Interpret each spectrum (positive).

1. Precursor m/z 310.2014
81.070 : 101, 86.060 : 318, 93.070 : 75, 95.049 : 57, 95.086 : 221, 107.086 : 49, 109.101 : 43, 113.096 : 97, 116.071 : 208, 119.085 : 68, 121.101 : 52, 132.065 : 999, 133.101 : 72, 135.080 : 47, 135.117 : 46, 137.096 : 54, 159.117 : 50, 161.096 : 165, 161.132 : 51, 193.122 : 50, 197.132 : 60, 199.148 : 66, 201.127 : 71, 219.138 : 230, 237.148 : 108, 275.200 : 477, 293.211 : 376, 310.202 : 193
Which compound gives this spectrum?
Composition C17H28NO4+; not identified further. Estimated probability 1.00. It comes off at 497 s.
Annotated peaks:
- 81.070 C6H9+
- 86.060 C4H8NO+
- 93.070 C7H9+
- 95.049 C6H7O+
- 95.086 C7H11+
- 107.086 C8H11+
- 109.101 C8H13+
- 113.096 C7H13O+ (loss of C10H15NO3)
- 116.071 C5H10NO2+ (loss of C12H18O2)
- 119.085 C9H11+ (loss of C8H17NO4)
- 132.065 C5H10NO3+ (loss of C12H18O)
- 135.117 C10H15+ (loss of C7H13NO4)
- 137.096 C9H13O+ (loss of C8H15NO3)
- 159.117 C12H15+ (loss of C5H13NO4)
- 161.096 C11H13O+ (loss of C6H15NO3)
- 161.132 C12H17+ (loss of C5H11NO4)
- 193.122 C12H17O2+ (loss of C5H11NO2)
- 197.132 C15H17+ (loss of C2H11NO4)
- 199.148 C15H19+ (loss of C2H9NO4)
- 201.127 C14H17O+ (loss of C3H11NO3)
- 219.138 C14H19O2+ (loss of C3H9NO2)
- 237.148 C14H21O3+ (loss of C3H7NO)
- 310.202 C17H28NO4+ precursor

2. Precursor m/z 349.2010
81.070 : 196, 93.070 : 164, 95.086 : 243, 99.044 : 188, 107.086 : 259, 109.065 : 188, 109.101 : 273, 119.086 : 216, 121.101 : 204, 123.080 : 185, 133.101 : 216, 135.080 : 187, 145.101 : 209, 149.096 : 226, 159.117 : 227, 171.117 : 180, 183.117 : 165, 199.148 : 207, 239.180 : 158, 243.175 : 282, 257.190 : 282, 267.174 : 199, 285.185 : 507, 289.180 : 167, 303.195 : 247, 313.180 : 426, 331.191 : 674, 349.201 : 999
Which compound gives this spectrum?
C20H29O5+; most likely C20H28O5 as [M+H]+. No structure assigned. Class: Prenol lipids. Estimated probability 0.93. It comes off at 498 s.
Annotated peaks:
- 81.070 C6H9+
- 93.070 C7H9+
- 95.086 C7H11+
- 99.044 C5H7O2+
- 107.086 C8H11+
- 109.065 C7H9O+
- 109.101 C8H13+
- 119.086 C9H11+
- 149.096 C10H13O+
- 159.117 C12H15+ (loss of C8H14O5)
- 171.117 C13H15+ (loss of C7H14O5)
- 183.117 C14H15+ (loss of C6H14O5)
- 199.148 C15H19+ (loss of C5H10O5)
- 239.180 C18H23+ (loss of C2H6O5)
- 243.175 C17H23O+ (loss of C3H6O4)
- 257.190 C18H25O+ (loss of C2H4O4)
- 267.174 C19H23O+ (loss of CH6O4)
- 285.185 C19H25O2+ (loss of CH2O2 + H2O)
- 289.180 C18H25O3+ (loss of C2H4O2)
- 303.195 C19H27O3+ (loss of CH2O2)
- 313.180 C20H25O3+ (loss of 2 H2O)
- 331.191 C20H27O4+ (loss of H2O)
- 349.201 C20H29O5+ precursor

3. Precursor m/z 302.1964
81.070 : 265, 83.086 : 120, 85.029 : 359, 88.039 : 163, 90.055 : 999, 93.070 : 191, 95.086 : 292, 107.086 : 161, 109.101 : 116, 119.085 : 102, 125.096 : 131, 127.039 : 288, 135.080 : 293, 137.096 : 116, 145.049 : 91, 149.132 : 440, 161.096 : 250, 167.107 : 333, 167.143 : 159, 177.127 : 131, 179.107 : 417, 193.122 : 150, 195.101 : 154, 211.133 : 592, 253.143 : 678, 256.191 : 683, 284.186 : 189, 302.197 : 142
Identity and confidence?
C15H28NO5+; most likely C15H27NO5 as [M+H]+. No structure assigned. Estimated probability 0.94. It comes off at 500 s.
Annotated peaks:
- 81.070 C6H9+
- 83.086 C6H11+
- 85.029 C4H5O2+
- 88.039 C3H6NO2+
- 90.055 C3H8NO2+
- 93.070 C7H9+
- 95.086 C7H11+
- 107.086 C8H11+ (loss of C7H17NO5)
- 109.101 C8H13+ (loss of C7H15NO5)
- 119.085 C9H11+ (loss of C6H17NO5)
- 125.096 C8H13O+ (loss of C7H15NO4)
- 127.039 C6H7O3+ (loss of C9H21NO2)
- 137.096 C9H13O+ (loss of C6H15NO4)
- 145.049 C6H9O4+ (loss of C9H19NO)
- 149.132 C11H17+ (loss of C4H11NO5)
- 161.096 C11H13O+ (loss of C4H15NO4)
- 167.107 C10H15O2+ (loss of C5H13NO3)
- 167.143 C11H19O+ (loss of C4H9NO4)
- 177.127 C12H17O+ (loss of C3H11NO4)
- 193.122 C12H17O2+ (loss of C3H11NO3)
- 211.133 C12H19O3+ (loss of C3H9NO2)
- 253.143 C14H21O4+ (loss of CH7NO)
- 256.191 C14H26NO3+ (loss of CH2O2)
- 284.186 C15H26NO4+ (loss of H2O)
- 302.197 C15H28NO5+ precursor

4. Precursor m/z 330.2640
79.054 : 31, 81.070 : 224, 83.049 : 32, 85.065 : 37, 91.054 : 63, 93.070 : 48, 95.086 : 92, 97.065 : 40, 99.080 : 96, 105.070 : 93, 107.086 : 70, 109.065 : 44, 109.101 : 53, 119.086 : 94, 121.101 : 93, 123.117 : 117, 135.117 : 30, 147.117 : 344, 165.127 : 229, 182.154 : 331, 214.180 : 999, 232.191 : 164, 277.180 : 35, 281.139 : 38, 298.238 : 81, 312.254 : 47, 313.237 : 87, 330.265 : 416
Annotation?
Composition C18H36NO4+; not identified further. Class: Fatty Acyls. Estimated probability 0.99. It comes off at 501 s.
Annotated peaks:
- 81.070 C6H9+
- 91.054 C7H7+
- 93.070 C7H9+
- 95.086 C7H11+
- 97.065 C6H9O+
- 99.080 C6H11O+
- 105.070 C8H9+
- 107.086 C8H11+
- 109.065 C7H9O+
- 109.101 C8H13+
- 119.086 C9H11+
- 123.117 C9H15+
- 147.117 C11H15+ (loss of C7H21NO4)
- 165.127 C11H17O+ (loss of C7H19NO3)
- 182.154 C11H20NO+ (loss of C7H16O3)
- 214.180 C12H24NO2+ (loss of C6H12O2)
- 232.191 C12H26NO3+ (loss of C6H10O)
- 298.238 C17H32NO3+ (loss of CH4O)
- 312.254 C18H34NO3+ (loss of H2O)
- 313.237 C18H33O4+ (loss of NH3)
- 330.265 C18H36NO4+ precursor

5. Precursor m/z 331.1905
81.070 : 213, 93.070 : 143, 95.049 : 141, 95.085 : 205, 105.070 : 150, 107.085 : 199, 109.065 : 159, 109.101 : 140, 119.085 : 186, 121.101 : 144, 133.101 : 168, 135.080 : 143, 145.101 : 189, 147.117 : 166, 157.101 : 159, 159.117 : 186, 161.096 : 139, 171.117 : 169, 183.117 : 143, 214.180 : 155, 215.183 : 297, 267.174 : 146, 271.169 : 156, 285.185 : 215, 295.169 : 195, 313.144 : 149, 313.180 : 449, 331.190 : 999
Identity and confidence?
Composition C20H27O4+; not identified further. Estimated probability 1.00. It comes off at 501 s.
Annotated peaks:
- 81.070 C6H9+
- 93.070 C7H9+
- 95.049 C6H7O+
- 95.085 C7H11+
- 105.070 C8H9+
- 107.085 C8H11+
- 109.065 C7H9O+
- 109.101 C8H13+
- 119.085 C9H11+
- 147.117 C11H15+ (loss of C9H12O4)
- 157.101 C12H13+ (loss of C8H14O4)
- 159.117 C12H15+ (loss of C8H12O4)
- 161.096 C11H13O+ (loss of C9H14O3)
- 171.117 C13H15+ (loss of C7H12O4)
- 183.117 C14H15+ (loss of C6H12O4)
- 267.174 C19H23O+ (loss of CH2O2 + H2O)
- 271.169 C18H23O2+ (loss of C2H4O2)
- 285.185 C19H25O2+ (loss of CH2O2)
- 295.169 C20H23O2+ (loss of 2 H2O)
- 313.180 C20H25O3+ (loss of H2O)
- 331.190 C20H27O4+ precursor

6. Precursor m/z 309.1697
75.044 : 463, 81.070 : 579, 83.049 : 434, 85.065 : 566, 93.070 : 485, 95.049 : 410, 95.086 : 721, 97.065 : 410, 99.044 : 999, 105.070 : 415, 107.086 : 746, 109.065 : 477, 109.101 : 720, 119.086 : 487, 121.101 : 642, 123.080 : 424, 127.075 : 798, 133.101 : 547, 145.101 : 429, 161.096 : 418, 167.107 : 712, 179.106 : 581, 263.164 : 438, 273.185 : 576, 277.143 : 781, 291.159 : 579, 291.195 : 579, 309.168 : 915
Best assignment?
Composition C17H25O5+; not identified further. Estimated probability 0.97. It comes off at 501 s.
Annotated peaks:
- 75.044 C3H7O2+
- 81.070 C6H9+
- 83.049 C5H7O+
- 85.065 C5H9O+
- 93.070 C7H9+
- 95.049 C6H7O+
- 95.086 C7H11+
- 97.065 C6H9O+
- 99.044 C5H7O2+
- 105.070 C8H9+
- 107.086 C8H11+
- 109.065 C7H9O+
- 109.101 C8H13+
- 119.086 C9H11+ (loss of C8H14O5)
- 127.075 C7H11O2+ (loss of C10H14O3)
- 161.096 C11H13O+ (loss of C6H12O4)
- 167.107 C10H15O2+ (loss of C7H10O3)
- 179.106 C11H15O2+ (loss of C6H10O3)
- 263.164 C16H23O3+ (loss of CH2O2)
- 277.143 C16H21O4+ (loss of CH4O)
- 291.159 C17H23O4+ (loss of H2O)
- 309.168 C17H25O5+ precursor

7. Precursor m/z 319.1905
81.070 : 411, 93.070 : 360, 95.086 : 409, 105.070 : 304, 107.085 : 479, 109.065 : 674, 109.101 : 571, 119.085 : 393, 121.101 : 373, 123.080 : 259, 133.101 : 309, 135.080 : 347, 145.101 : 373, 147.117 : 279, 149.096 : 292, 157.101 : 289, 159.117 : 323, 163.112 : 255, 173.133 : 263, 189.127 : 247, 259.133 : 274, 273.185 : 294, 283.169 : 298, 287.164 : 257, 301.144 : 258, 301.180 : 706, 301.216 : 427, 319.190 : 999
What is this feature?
Composition C19H27O4+; not identified further. Estimated probability 0.99. It comes off at 502 s.
Annotated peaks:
- 81.070 C6H9+
- 93.070 C7H9+
- 95.086 C7H11+
- 105.070 C8H9+
- 107.085 C8H11+
- 109.065 C7H9O+
- 109.101 C8H13+
- 119.085 C9H11+
- 147.117 C11H15+ (loss of C8H12O4)
- 149.096 C10H13O+ (loss of C9H14O3)
- 157.101 C12H13+ (loss of C7H14O4)
- 159.117 C12H15+ (loss of C7H12O4)
- 163.112 C11H15O+ (loss of C8H12O3)
- 173.133 C13H17+ (loss of C6H10O4)
- 189.127 C13H17O+ (loss of C6H10O3)
- 259.133 C16H19O3+ (loss of C3H8O)
- 273.185 C18H25O2+ (loss of CH2O2)
- 283.169 C19H23O2+ (loss of 2 H2O)
- 287.164 C18H23O3+ (loss of CH4O)
- 301.180 C19H25O3+ (loss of H2O)
- 319.190 C19H27O4+ precursor

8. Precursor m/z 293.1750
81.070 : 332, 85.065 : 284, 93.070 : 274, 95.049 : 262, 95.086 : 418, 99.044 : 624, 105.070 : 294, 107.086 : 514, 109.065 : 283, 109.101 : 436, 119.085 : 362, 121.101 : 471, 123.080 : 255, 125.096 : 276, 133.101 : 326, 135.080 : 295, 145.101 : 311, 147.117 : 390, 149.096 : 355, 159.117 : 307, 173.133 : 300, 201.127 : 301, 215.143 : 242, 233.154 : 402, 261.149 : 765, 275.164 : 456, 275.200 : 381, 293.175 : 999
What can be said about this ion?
Composition C17H25O4+; not identified further. Estimated probability 0.99. It comes off at 502 s.
Annotated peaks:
- 81.070 C6H9+
- 85.065 C5H9O+
- 93.070 C7H9+
- 95.049 C6H7O+ (loss of C11H18O3)
- 95.086 C7H11+ (loss of C10H14O4)
- 99.044 C5H7O2+ (loss of C12H18O2)
- 105.070 C8H9+ (loss of C9H16O4)
- 107.086 C8H11+ (loss of C9H14O4)
- 109.065 C7H9O+ (loss of C10H16O3)
- 109.101 C8H13+ (loss of C9H12O4)
- 119.085 C9H11+ (loss of C8H14O4)
- 125.096 C8H13O+ (loss of C9H12O3)
- 147.117 C11H15+ (loss of C6H10O4)
- 149.096 C10H13O+ (loss of C7H12O3)
- 159.117 C12H15+ (loss of C5H10O4)
- 173.133 C13H17+ (loss of C4H8O4)
- 201.127 C14H17O+ (loss of C3H8O3)
- 215.143 C15H19O+ (loss of C2H6O3)
- 233.154 C15H21O2+ (loss of C2H4O2)
- 261.149 C16H21O3+ (loss of CH4O)
- 275.164 C17H23O3+ (loss of H2O)
- 293.175 C17H25O4+ precursor

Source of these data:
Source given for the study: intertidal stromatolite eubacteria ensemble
Instrument: Q Exactive
Material: pool water (dissolved organic matter)
Setting: stromatolite barrage pool
Site: S7
Method: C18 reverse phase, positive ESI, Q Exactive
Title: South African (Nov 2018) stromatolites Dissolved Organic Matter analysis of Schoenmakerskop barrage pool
